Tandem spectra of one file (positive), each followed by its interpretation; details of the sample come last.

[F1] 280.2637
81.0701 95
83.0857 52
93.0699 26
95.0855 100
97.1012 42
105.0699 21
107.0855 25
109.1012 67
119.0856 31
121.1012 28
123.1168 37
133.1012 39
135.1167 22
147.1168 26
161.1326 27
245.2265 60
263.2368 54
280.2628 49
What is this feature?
The ion is C18H34NO+. Class: Fatty Acyls. Elutes at 602 s.
Annotated peaks: 81.0701 C6H9+ loss of C12H25NO | 83.0857 C6H11+ loss of C12H23NO | 93.0699 C7H9+ loss of C11H25NO | 95.0855 C7H11+ loss of C11H23NO | 97.1012 C7H13+ loss of C11H21NO | 105.0699 C8H9+ loss of C10H25NO | 107.0855 C8H11+ loss of C10H23NO | 109.1012 C8H13+ loss of C10H21NO | 119.0856 C9H11+ loss of C9H23NO | 121.1012 C9H13+ loss of C9H21NO | 123.1168 C9H15+ loss of C9H19NO | 133.1012 C10H13+ loss of C8H21NO | 135.1167 C10H15+ loss of C8H19NO | 147.1168 C11H15+ loss of C7H19NO | 245.2265 C18H29+ loss of H2O + NH3 | 263.2368 C18H31O+ loss of NH3 | 280.2628 C18H34NO+ precursor

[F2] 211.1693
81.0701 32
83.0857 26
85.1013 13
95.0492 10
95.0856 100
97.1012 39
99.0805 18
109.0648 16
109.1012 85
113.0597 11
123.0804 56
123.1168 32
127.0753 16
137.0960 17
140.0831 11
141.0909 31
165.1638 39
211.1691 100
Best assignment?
Likely formula C13H22O2 ([M+H]+, ion C13H23O2+). Elutes at 604 s.
Annotated peaks: 81.0701 C6H9+ loss of C7H14O2 | 83.0857 C6H11+ loss of C7H12O2 | 85.1013 C6H13+ loss of C7H10O2 | 95.0492 C6H7O+ loss of C7H16O | 95.0856 C7H11+ loss of C6H12O2 | 97.1012 C7H13+ loss of C6H10O2 | 99.0805 C6H11O+ loss of C7H12O | 109.0648 C7H9O+ loss of C6H14O | 109.1012 C8H13+ loss of C5H10O2 | 113.0597 C6H9O2+ loss of C7H14 | 123.0804 C8H11O+ loss of C5H12O | 123.1168 C9H15+ loss of C4H8O2 | 127.0753 C7H11O2+ loss of C6H12 | 137.0960 C9H13O+ loss of C4H10O | 141.0909 C8H13O2+ loss of C5H10 | 165.1638 C12H21+ loss of CH2O2 | 211.1691 C13H23O2+ precursor

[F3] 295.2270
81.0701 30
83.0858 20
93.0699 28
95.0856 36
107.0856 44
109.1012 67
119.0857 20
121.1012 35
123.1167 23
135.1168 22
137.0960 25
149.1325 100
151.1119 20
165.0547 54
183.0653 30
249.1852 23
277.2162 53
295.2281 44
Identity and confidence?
The ion is C18H31O3+. Elutes at 607 s.
Annotated peaks: 81.0701 C6H9+ | 83.0858 C6H11+ | 93.0699 C7H9+ | 95.0856 C7H11+ | 107.0856 C8H11+ loss of C10H20O3 | 109.1012 C8H13+ loss of C10H18O3 | 119.0857 C9H11+ loss of C9H20O3 | 121.1012 C9H13+ loss of C9H18O3 | 123.1167 C9H15+ loss of C9H16O3 | 135.1168 C10H15+ loss of C8H16O3 | 137.0960 C9H13O+ loss of C9H18O2 | 149.1325 C11H17+ loss of C7H14O3 | 151.1119 C10H15O+ loss of C8H16O2 | 249.1852 C16H25O2+ loss of C2H6O | 277.2162 C18H29O2+ loss of H2O | 295.2281 C18H31O3+ precursor

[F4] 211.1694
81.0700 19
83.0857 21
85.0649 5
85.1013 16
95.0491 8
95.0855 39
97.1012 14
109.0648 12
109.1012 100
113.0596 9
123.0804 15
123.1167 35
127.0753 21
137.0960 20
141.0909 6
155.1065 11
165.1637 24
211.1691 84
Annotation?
Likely formula C13H22O2 ([M+H]+, ion C13H23O2+). Elutes at 609 s.
Annotated peaks: 81.0700 C6H9+ loss of C7H14O2 | 83.0857 C6H11+ loss of C7H12O2 | 85.0649 C5H9O+ loss of C8H14O | 85.1013 C6H13+ loss of C7H10O2 | 95.0491 C6H7O+ loss of C7H16O | 95.0855 C7H11+ loss of C6H12O2 | 97.1012 C7H13+ loss of C6H10O2 | 109.0648 C7H9O+ loss of C6H14O | 109.1012 C8H13+ loss of C5H10O2 | 113.0596 C6H9O2+ loss of C7H14 | 123.0804 C8H11O+ loss of C5H12O | 123.1167 C9H15+ loss of C4H8O2 | 127.0753 C7H11O2+ loss of C6H12 | 137.0960 C9H13O+ loss of C4H10O | 141.0909 C8H13O2+ loss of C5H10 | 155.1065 C9H15O2+ loss of C4H8 | 165.1637 C12H21+ loss of CH2O2 | 211.1691 C13H23O2+ precursor

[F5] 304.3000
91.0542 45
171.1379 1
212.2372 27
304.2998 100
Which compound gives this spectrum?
The ion is C21H38N+. Class: Benzene and substituted derivatives. Elutes at 611 s.
Annotated peaks: 91.0542 C7H7+ | 212.2372 C14H30N+ loss of C7H8 | 304.2998 C21H38N+ precursor

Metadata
Source given for the study: environmental samples
Acquired on: Q Exactive
Preparation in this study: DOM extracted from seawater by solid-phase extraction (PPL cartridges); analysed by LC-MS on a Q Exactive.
Method: Q Exactive LC-MS
Setting: coral reef
Extract: solid-phase extraction (PPL)
Material: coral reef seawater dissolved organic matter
Data set: DOM - Curacao Coral Reef
Repository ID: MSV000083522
